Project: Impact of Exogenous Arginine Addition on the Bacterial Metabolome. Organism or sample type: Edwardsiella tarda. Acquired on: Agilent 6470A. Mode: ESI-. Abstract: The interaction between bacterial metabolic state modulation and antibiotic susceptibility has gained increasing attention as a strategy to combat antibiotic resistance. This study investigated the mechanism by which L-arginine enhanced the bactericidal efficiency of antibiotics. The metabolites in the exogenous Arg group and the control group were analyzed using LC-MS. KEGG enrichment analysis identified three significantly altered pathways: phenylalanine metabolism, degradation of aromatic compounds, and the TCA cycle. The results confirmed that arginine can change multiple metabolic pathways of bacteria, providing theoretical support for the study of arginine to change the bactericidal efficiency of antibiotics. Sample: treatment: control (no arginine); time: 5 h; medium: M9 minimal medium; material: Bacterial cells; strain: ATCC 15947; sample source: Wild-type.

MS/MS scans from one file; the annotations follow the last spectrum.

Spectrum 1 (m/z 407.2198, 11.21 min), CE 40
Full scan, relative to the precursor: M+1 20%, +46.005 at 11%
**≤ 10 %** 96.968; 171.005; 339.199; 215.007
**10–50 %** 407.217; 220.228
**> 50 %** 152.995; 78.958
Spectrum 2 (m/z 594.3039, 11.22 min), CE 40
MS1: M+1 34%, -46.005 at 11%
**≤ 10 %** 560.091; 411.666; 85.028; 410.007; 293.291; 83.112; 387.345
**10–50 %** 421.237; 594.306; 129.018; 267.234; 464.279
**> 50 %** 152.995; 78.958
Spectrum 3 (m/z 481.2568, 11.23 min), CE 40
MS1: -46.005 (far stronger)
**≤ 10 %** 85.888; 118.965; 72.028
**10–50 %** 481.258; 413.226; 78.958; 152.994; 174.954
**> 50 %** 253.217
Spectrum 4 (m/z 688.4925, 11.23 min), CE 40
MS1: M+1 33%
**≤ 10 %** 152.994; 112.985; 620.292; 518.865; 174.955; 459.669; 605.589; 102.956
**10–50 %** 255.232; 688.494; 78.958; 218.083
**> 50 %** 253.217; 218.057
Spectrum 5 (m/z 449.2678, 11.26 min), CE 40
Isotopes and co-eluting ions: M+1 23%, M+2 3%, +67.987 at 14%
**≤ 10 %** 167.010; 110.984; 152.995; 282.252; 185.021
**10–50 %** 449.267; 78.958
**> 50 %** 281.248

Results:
1 (407.2198): [M-H]- of LPA 16:1, C19H37O7P.
2 (594.3039): Composition C27H49NO11P-; not identified further. Likely class: Glycerophospholipids.
3 (481.2568): Composition C22H42O9P-; not identified further. Likely class: Glycerophospholipids.
4 (688.4925): Fragment formulas: 255.232 C16H31O2-, 253.217 C16H29O2-, 218.057 C8H13NO4P-, 152.994 C3H6O5P-, 78.958 O3P-. [M-H]- of PE 32:1, C37H72NO8P.
5 (449.2678): Likely formula C22H43O7P ([M-H]-, ion C22H42O7P-). Likely class: Glycerophospholipids.
Structure candidates for C22H43O7P [M-H]-, most likely first: CCCCCCCCC=CCCCCCCCC(=O)OCC(O)COP(=O)(O)OC, p=0.52; (2-methoxy-3-phosphonooxypropyl) (Z)-octadec-9-enoate, CCCCCCCCC=CCCCCCCCC(=O)OCC(COP(=O)(O)O)OC, p=0.07; CCCCCCCCC=CCCCCCCCC(=O)OC(CO)COP(=O)(O)OC, p=0.05; none of these, p=0.36
